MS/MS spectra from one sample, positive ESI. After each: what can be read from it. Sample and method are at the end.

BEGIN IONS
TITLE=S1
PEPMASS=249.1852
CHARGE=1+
57.0704 15 C4H9+ (C12H16O2 lost)
124.0869 1
133.0649 20 C9H9O+ (C7H16O lost)
137.0598 10 C8H9O2+ (C8H16 lost)
193.1224 60 C12H17O2+ (C4H8 lost)
194.1257 6
249.1851 100 C16H25O2+ (precursor)
END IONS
Ion C16H25O2+, likely [M+H]+ of C16H24O2; structure open. Retention 5.3 min.
Possible structures for C16H24O2 [M+H]+ (probability): 3',5'-Bis(tert-butyl)-4'-hydroxyacetophenone, CC(=O)c1cc(C(C)(C)C)c(O)c(C(C)(C)C)c1 (43%); 1-(3,5-dibutyl-4-hydroxyphenyl)ethanone, CCCCc1cc(C(C)=O)cc(CCCC)c1O (3%); something else (54%)

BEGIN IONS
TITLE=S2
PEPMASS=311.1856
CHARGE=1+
57.0704 17 C4H9+
73.0287 5 C3H5O2+
90.9768 7
91.1094 4
111.0441 6 C6H7O2+
121.0643 4 C8H9O+ (C9H18O4 lost)
149.0235 7 C8H5O3+ (C9H22O2 lost)
153.0547 6 C8H9O3+ (C9H18O2 lost)
156.0116 6
156.0767 6
181.0491 6 C9H9O4+ (C8H18O lost)
191.1074 5 C12H15O2+ (C5H12O3 lost)
209.1174 100 C12H17O3+ (C5H10O2 lost)
210.1204 8
237.1124 100 C13H17O4+ (C4H10O lost)
238.1159 14
240.9241 4
255.1227 22 C13H19O5+ (C4H8 lost)
256.1264 5
256.7719 4
293.1746 8 C17H25O4+ (H2O lost)
311.1858 6 C17H27O5+ (precursor)
END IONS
Best ion formula, uncertain: C17H27O5+. Retention 4.4 min.

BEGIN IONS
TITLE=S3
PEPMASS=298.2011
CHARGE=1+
57.0704 100 C4H9+
69.0704 6 C5H9+
73.0930 5
79.0546 6 C6H7+
81.0701 11 C6H9+
83.0857 7 C6H11+
95.0857 13 C7H11+
99.0804 5 C6H11O+ (C10H17NO3 lost)
109.1013 6 C8H13+ (C8H15NO4 lost)
123.1169 7 C9H15+ (C7H13NO4 lost)
135.1169 5 C10H15+ (C6H13NO4 lost)
137.0962 34 C9H13O+ (C7H15NO3 lost)
148.0759 10
179.0062 6
201.8539 5
206.9526 5
207.0901 7
221.1911 5 C15H25O+ (CH3NO3 lost)
229.9887 5
239.2372 9
269.2399 5
298.2007 9 C16H28NO4+ (precursor)
END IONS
Ion C16H28NO4+, likely [M+NH4]+ of C16H24O4; structure open. Retention 4.7 min.

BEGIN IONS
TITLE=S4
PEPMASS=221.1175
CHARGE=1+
55.0183 4
57.0704 21 C4H9+ (C9H8O3 lost)
58.0656 6
90.9768 10
91.0543 5 C7H7+ (C6H10O3 lost)
119.0491 9 C8H7O+ (C5H10O2 lost)
133.1014 2
137.0597 14 C8H9O2+ (C5H8O lost)
147.0804 2
151.0754 2
161.0963 63 C11H13O+ (C2H4O2 lost)
162.0997 8
163.0754 2
165.0548 97 C9H9O3+ (C4H8 lost)
166.0580 11
175.1120 14 C12H15O+ (CH2O2 lost)
178.1230 8
179.1068 72 C11H15O2+ (C2H2O lost)
180.1099 8
193.1227 4 C12H17O2+ (CO lost)
203.1069 16 C13H15O2+ (H2O lost)
221.1175 100 C13H17O3+ (precursor)
END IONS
Ion formula C13H17O3+; adduct and structure open. Retention 5.3 min.

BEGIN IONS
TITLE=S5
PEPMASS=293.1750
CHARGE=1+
57.0704 26 C4H9+
90.9767 15
93.0700 4 C7H9+
107.0856 6 C8H11+ (C9H14O4 lost)
111.0442 4 C6H7O2+ (C11H18O2 lost)
149.0964 5 C10H13O+ (C7H12O3 lost)
149.1327 7 C11H17+ (C6H8O4 lost)
153.0549 5 C8H9O3+ (C9H16O lost)
158.9643 5
159.0807 5 C11H11O+ (C6H14O3 lost)
161.0963 14 C11H13O+ (C6H12O3 lost)
165.0548 7 C9H9O3+ (C8H16O lost)
181.0497 10 C9H9O4+ (C8H16 lost)
191.1067 10 C12H15O2+ (C5H10O2 lost)
203.1069 17 C13H15O2+ (C4H10O2 lost)
209.1174 14 C12H17O3+ (C5H8O lost)
219.1021 7 C13H15O3+ (C4H10O lost)
221.1174 37 C13H17O3+ (C4H8O lost)
237.1124 48 C13H17O4+ (C4H8 lost)
238.1154 7
251.1279 7 C14H19O4+ (C3H6 lost)
293.1750 100 C17H25O4+ (precursor)
END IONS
Ion C17H25O4+, likely [M+H]+ of C17H24O4; structure open. Retention 5.4 min.

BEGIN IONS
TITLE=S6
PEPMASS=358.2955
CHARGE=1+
60.0813 9 C3H10N+
74.0967 37 C4H12N+
85.0286 100 C4H5O2+
86.9977 5
90.9766 8
91.0390 7 C3H7O3+
97.0282 8 C5H5O2+
98.9841 8
100.8495 5
105.8803 5
127.0390 6 C6H7O3+
145.0496 16 C6H9O4+
148.9733 5
163.0605 7
181.0857 6 C10H13O3+ (C10H27NO lost)
286.1435 11
293.9746 5
295.2336 5
299.2223 8 C17H31O4+ (C3H9N lost)
304.3664 6
333.2221 6
358.2959 37 C20H40NO4+ (precursor)
END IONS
CAR 13:0, C20H39NO4, [M+H]+; acylcarnitine by its class-specific fragments. Retention 4.5 min.

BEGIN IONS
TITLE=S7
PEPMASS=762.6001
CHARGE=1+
86.0966 10 C5H12N+
125.0000 5 C2H6O4P+
184.0735 100 C5H15NO4P+
185.0768 12
END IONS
[M+H]+ of PC 34:0, C42H84NO8P (rule-based lipid annotation). Only the total of carbons and double bonds is known. Retention 6.0 min.

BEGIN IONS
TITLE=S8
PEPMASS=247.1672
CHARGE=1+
62.8933 2
64.9778 5
83.0858 2
87.9636 2
90.9766 2
95.0854 4 C7H11+ (C5H8N6 lost)
124.0871 100 C6H10N3+ (C6H9N3 lost)
125.0902 3
135.0808 3
148.0867 4 C8H10N3+ (C4H9N3 lost)
155.0659 3
169.0861 3
184.7899 2
219.9894 2
END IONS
Ion formula C12H19N6+; adduct and structure open. Retention 4.5 min.

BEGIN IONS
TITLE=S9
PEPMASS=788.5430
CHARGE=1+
57.0704 21 C4H9+
67.0546 19 C5H7+
69.0702 8 C5H9+
71.0859 21 C5H11+
81.0701 27 C6H9+
83.0857 10 C6H11+
85.1015 7 C6H13+
86.0967 8 C5H12N+
89.0600 10
95.0856 24 C7H11+
97.1013 9 C7H13+
105.0699 9 C8H9+
109.1013 26 C8H13+
121.0649 10 C8H9O+
123.1170 12 C9H15+
184.0734 100 C5H15NO4P+
200.9610 7
266.7586 7
414.6985 7
603.5423 9
606.4003 7
612.2266 8
END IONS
Ion C42H79NO10P+, likely [M+H]+ of C42H78NO10P; structure open. Retention 4.6 min.

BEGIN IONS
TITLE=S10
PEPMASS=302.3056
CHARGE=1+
57.0704 33 C4H9+
58.0657 12 C3H8N+
67.0546 8 C5H7+
69.0702 10 C5H9+
71.0859 8 C5H11+
88.0758 10 C4H10NO+
90.9767 8
91.0544 27
95.0856 10 C7H11+
106.0864 12 C4H12NO2+ (C14H28 lost)
111.1169 14 C8H15+ (C10H25NO2 lost)
113.0602 6
133.9563 6
143.8137 6
165.1444 6
169.0863 13
212.2376 15 C14H30N+ (C4H10O2 lost)
212.8707 6
225.1491 10
267.1596 6
284.2930 6
302.3057 100 C18H40NO2+ (precursor)
END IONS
Ion formula C18H40NO2+; adduct and structure open. Retention 4.9 min.
Possible structures for C18H36O2 [M+NH4]+ (probability): stearic acid, CCCCCCCCCCCCCCCCCC(=O)O (26%); Methyl heptadecanoate, CCCCCCCCCCCCCCCCC(=O)OC (4%); something else (70%)

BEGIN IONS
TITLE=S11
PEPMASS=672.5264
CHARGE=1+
74.0967 4
87.0442 8 C4H7O2+
89.0598 100 C4H9O2+
131.0705 3
133.0860 63 C6H13O3+
134.0894 5
161.0444 3
177.1122 13 C8H17O4+
221.1389 3
276.2950 2
308.1496 2
366.4500 2
373.7983 2
459.2804 4 C20H43O11+
636.2380 3
END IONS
Ion C34H74NO11+, likely [M+NH4]+ of C34H70O11; structure open. Retention 6.2 min.
Possible structures for C34H70O11 [M+NH4]+ (probability): CCCCCCCCCCCCCCOCCOCCOCCOCCOCCOCCOCCOCCOCCOCCO (28%); CCCCCCCCCCCCC(C)OCCOCCOCCOCCOCCOCCOCCOCCOCCOCCO (in silico) (5%); something else (67%)

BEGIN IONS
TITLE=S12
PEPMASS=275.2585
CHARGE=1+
57.0704 59 C4H9+
59.0497 100 C3H7O+
60.0530 7
60.9218 7
69.0702 8 C5H9+
71.0859 72 C5H11+
80.9481 24
81.0700 7 C6H9+ (C10H26O3 lost)
85.1014 55 C6H13+ (C10H22O3 lost)
86.9004 7
88.0758 11
89.0598 28
90.9768 11
103.9862 7
103.9896 7
106.0864 10
107.0707 13 C4H11O3+ (C12H24 lost)
143.8625 8
157.0639 8
256.2645 10
END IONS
Ion C16H35O3+, likely [M+H]+ of C16H34O3; structure open. Retention 5.9 min.
Possible structures for C16H34O3 [M+H]+ (probability): 1-(1-decoxypropan-2-yloxy)propan-2-ol, CCCCCCCCCCOCC(C)OCC(C)O (36%); 2-(2-dodecoxyethoxy)ethanol, CCCCCCCCCCCCOCCOCCO (8%); 2-(2-decoxypropoxy)propan-1-ol, CCCCCCCCCCOC(C)COC(C)CO (4%); something else (52%)

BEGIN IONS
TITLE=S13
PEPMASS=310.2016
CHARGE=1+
57.0704 7 C4H9+
95.0856 3
135.0441 10 C8H7O2+ (C9H21NO2 lost)
137.0962 2
149.0966 2
149.1326 2
159.0805 3
161.0962 3
163.1120 3
173.0963 4
191.1068 5 C12H15O2+ (C5H13NO2 lost)
219.1019 6
237.1123 16 C13H17O4+ (C4H11N lost)
238.1158 3
247.1696 3
251.1281 3
275.1642 2
293.1750 100 C17H25O4+ (NH3 lost)
294.1787 22
END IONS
Ion formula C17H28NO4+; adduct and structure open. Retention 5.4 min.

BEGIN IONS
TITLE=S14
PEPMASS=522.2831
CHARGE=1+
55.0548 11 C4H7+
57.0340 10 C3H5O+
67.0546 31 C5H7+
69.0703 22 C5H9+
79.0545 7 C6H7+
81.0701 33 C6H9+
83.0857 13 C6H11+
88.0394 8 C3H6NO2+
93.0699 8 C7H9+
95.0856 24 C7H11+
97.1012 7 C7H13+
105.0700 5 C8H9+
107.0856 8 C8H11+
109.1012 14 C8H13+
121.1011 4 C9H13+
123.1170 4 C9H15+
133.1012 5 C10H13+
135.1169 4
161.1324 3
337.2740 100 C21H37O3+ (C3H8NO6P lost)
338.2775 28
350.2724 3
END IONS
Ion formula C24H45NO9P+; adduct and structure open. Retention 4.7 min.

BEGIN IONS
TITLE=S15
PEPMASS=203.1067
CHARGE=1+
52.9849 5
53.0540 5
62.0413 6
72.0447 9
73.0287 6 C3H5O2+ (C10H10 lost)
84.0445 13
90.9768 8
107.8533 6
108.0444 7
123.0804 17 C8H11O+ (C5H4O lost)
126.0549 16
129.1468 7
133.1013 10 C10H13+ (C3H2O2 lost)
138.0551 6
141.0910 9
161.0962 100 C11H13O+ (C2H2O lost)
162.0997 12
169.0861 8
175.1120 18 C12H15O+ (CO lost)
187.0969 9
191.8499 6
203.1069 58 C13H15O2+ (precursor)
END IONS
Ion formula C13H15O2+; adduct and structure open. This ion alone may not settle the call. Retention 5.3 min.

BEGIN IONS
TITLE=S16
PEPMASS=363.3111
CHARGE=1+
57.0704 12 C4H9+
75.0199 3
80.9481 4
89.0599 100
90.9768 54
107.0705 6 C4H11O3+
133.0859 31
149.0237 8
151.0966 24 C6H15O4+
158.9642 20
177.1124 7
195.1229 23 C8H19O5+ (C12H24 lost)
196.8013 3
226.9512 5
313.1048 3
END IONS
Ion C20H43O5+, likely [M+H]+ of C20H42O5; structure open. Retention 5.8 min.
Possible structures for C20H42O5 [M+H]+ (probability): 3,6,9,12-Tetraoxatetracosan-1-ol, CCCCCCCCCCCCOCCOCCOCCOCCO (30%); 2-[2-[2-[2-(3-methylundecoxy)ethoxy]ethoxy]ethoxy]ethanol, CCCCCCCCC(C)CCOCCOCCOCCOCCO (3%); 2-[2-[2-(2-dodecan-2-yloxyethoxy)ethoxy]ethoxy]ethanol, CCCCCCCCCCC(C)OCCOCCOCCOCCO (3%); something else (64%)

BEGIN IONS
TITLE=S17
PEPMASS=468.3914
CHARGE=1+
89.0598 100
90.0632 5
133.0860 53
134.0893 3
177.1123 12
195.1230 3
239.1490 3
283.1754 36 C12H27O7+ (C12H27N lost)
284.1787 5
END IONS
Ion C24H54NO7+, likely [M+NH4]+ of C24H50O7; structure open. Retention 5.7 min.
Possible structures for C24H50O7 [M+NH4]+ (probability): Hexaethylene glycol monododecyl ether, CCCCCCCCCCCCOCCOCCOCCOCCOCCOCCO (15%); CCCCCCCCCCC(C)OCCOCCOCCOCCOCCOCCO (in silico) (5%); CCCCCCCC(CCCC)OCCOCCOCCOCCOCCOCCO (4%); something else (76%)

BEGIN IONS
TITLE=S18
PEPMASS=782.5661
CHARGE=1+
51.0332 2
67.0546 4 C5H7+
86.0965 20 C5H12N+
91.8894 3
124.9999 7
146.9820 21 C2H5NaO4P+
184.0735 100
185.0775 4
264.2463 3
311.8032 3
365.9868 3
394.7040 3
398.4783 3
466.3756 4
552.3904 4
686.8950 4
724.1664 3
END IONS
Ion formula C42H82NNaO8P+; adduct and structure open. Likely class: Glycerophospholipids. Retention 5.6 min.

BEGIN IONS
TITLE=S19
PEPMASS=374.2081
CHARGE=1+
106.0652 15 C7H8N+
107.0686 2
132.0445 9 C8H6NO+
150.0552 100 C8H8NO2+
151.0584 9
164.0708 42 C9H10NO2+
165.0742 5
206.1179 3
301.1185 15 C16H17N2O4+ (C4H11N lost)
302.1227 2
319.1294 4
END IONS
Ion C20H28N3O4+, likely [M+NH4]+ of C20H24N2O4; structure open. Likely class: Benzene and substituted derivatives. Retention 5.0 min.
Possible structures for C20H24N2O4 [M+NH4]+ (probability): COC(=O)Nc1ccc(Cc2ccc(NC(=O)OC(C)(C)C)cc2)cc1 (in silico) (10%); CCCCOC(=O)Nc1ccc(Cc2ccc(NC(=O)OC)cc2)cc1 (5%); something else (85%)

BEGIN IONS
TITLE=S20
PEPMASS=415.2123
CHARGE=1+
59.0608 6
80.9480 10
90.9767 17
99.0072 5 C4H3O3+
113.0597 10 C6H9O2+
119.0857 100 C9H11+
120.0889 14
129.0547 6 C6H9O3+
133.0649 98 C9H9O+
134.0684 12
135.0806 10 C9H11O+
138.9592 5
147.0652 7 C6H11O4+
150.0553 8
157.1017 7 C12H13+
169.9631 6
185.1326 11 C14H17+
270.8967 5
END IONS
Ion C24H31O6+, likely [M+H]+ of C24H30O6; structure open. Retention 5.0 min.
Possible structures for C24H30O6 [M+H]+ (probability): Dimethyldibenzylidene sorbitol, Cc1ccc(C2OC3COC(c4ccc(C)c(C)c4)OC3C(C(O)CO)O2)cc1C (17%); Cc1ccc(C2OCC(C3OC(c4ccc(C)c(C)c4)OC3C(O)CO)O2)cc1C (5%); CCc1ccc(C2OC3COC(c4ccc(CC)cc4)OC3C(C(O)CO)O2)cc1 (4%); Cc1cc(C)cc(C2OC3COC(c4cc(C)cc(C)c4)OC3C(C(O)CO)O2)c1 (4%); Cc1ccc(C2OC3COC(c4ccc(C)cc4C)OC3C(C(O)CO)O2)c(C)c1 (3%); something else (67%)

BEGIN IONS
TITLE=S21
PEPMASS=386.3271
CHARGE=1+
60.0813 12 C3H10N+
71.0860 5 C5H11+
73.0163 5
85.0286 100 C4H5O2+
94.0404 5
95.0730 5
98.9317 5
108.0714 5
139.0754 5 C8H11O2+
155.0369 6
247.2888 5
276.2114 6
297.1608 6
305.0534 6
386.3264 15 C22H44NO4+ (precursor)
END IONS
Ion formula C22H44NO4+; adduct and structure open. Retention 4.9 min.

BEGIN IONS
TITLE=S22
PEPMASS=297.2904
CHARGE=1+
57.0704 7 C4H9+
61.0402 15
69.0703 20 C5H9+
71.0859 10 C5H11+
73.0400 91 C2H5N2O+
73.9228 5
75.9548 5
77.0238 5
80.9481 14
81.0701 10 C6H9+
83.0856 30 C6H11+
85.1014 7 C6H13+
90.9770 6
95.0857 9 C7H11+
97.1013 9 C7H13+
111.1166 9 C8H15+ (C10H22N2O lost)
129.8344 6
201.1489 6
254.2852 9 C17H36N+ (HNCO lost)
273.7495 7
297.2902 100 C18H37N2O+ (precursor)
END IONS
Ion C18H37N2O+, likely [M+H]+ of C18H36N2O; structure open. Retention 5.0 min.
Possible structures for C18H36N2O [M+H]+ (probability): [(Z)-heptadec-8-enyl]urea, CCCCCCCCC=CCCCCCCCNC(N)=O (28%); something else (72%)

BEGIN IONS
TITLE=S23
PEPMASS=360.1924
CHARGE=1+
85.0285 5 C4H5O2+
106.0652 13 C7H8N+
132.0445 8 C8H6NO+
145.0501 2
150.0551 100 C8H8NO2+
151.0582 10
163.0604 4
164.0708 28 C9H10NO2+ (C10H16N2O2 lost)
170.8403 2
283.1075 2
301.1185 20 C16H17N2O4+ (C3H9N lost)
302.1224 4
319.1290 7
END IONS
Ion C19H26N3O4+, likely [M+NH4]+ of C19H22N2O4; structure open. Retention 4.7 min.
Possible structures for C19H22N2O4 [M+NH4]+ (probability): COC(=O)Nc1ccc(Cc2ccc(NC(=O)OC(C)C)cc2)cc1 (in silico) (21%); CCCOC(=O)Nc1ccc(Cc2ccc(NC(=O)OC)cc2)cc1 (5%); something else (74%)

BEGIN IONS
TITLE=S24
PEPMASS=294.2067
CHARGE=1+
57.0704 32 C4H9+
161.0962 47 C11H13O+ (C6H15NO2 lost)
162.0995 6
165.0548 24 C9H9O3+ (C8H19N lost)
166.0580 2
175.1118 12 C12H15O+ (C5H13NO2 lost)
179.1067 11 C11H15O2+ (C6H13NO lost)
203.1067 44
204.1102 7
221.1174 100 C13H17O3+ (C4H11N lost)
222.1207 16
277.1800 2
END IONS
Ion formula C17H28NO3+; adduct and structure open. Retention 5.3 min.

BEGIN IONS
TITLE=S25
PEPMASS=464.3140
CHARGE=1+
55.0548 6 C4H7+
56.0500 4
67.0546 7 C5H7+
69.0703 7 C5H9+
81.0702 10 C6H9+
83.0857 5 C6H11+
84.0809 7 C5H10N+
95.0857 12 C7H11+
97.1013 5 C7H13+
98.9843 11 H4O4P+
109.1013 10 C8H13+
142.0265 7 C2H9NO4P+
155.0105 12 C3H8O5P+
173.0210 4 C3H10O6P+
292.3000 100 C20H38N+ (C3H9O6P lost)
293.3038 20
310.3109 59 C20H40NO+ (C3H7O5P lost)
311.3138 15
364.3216 4 C23H42NO2+ (H5O4P lost)
390.2775 8 C20H41NO4P+ (C3H6O2 lost)
446.3034 14 C23H45NO5P+ (H2O lost)
464.3140 18 C23H47NO6P+ (precursor)
END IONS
Ion C23H47NO6P+, likely [M+H]+ of C23H46NO6P; structure open. Likely class: Glycerophospholipids. Retention 5.3 min.
Possible structures for C23H46NO6P [M+H]+ (probability): CCCCCC=CCC=CCCCCCCCCNCCOP(=O)(O)OCC(O)CO (in silico) (13%); something else (87%)

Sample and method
Sample origin: Homo sapiens
MS platform: Q Exactive
Material: human milk
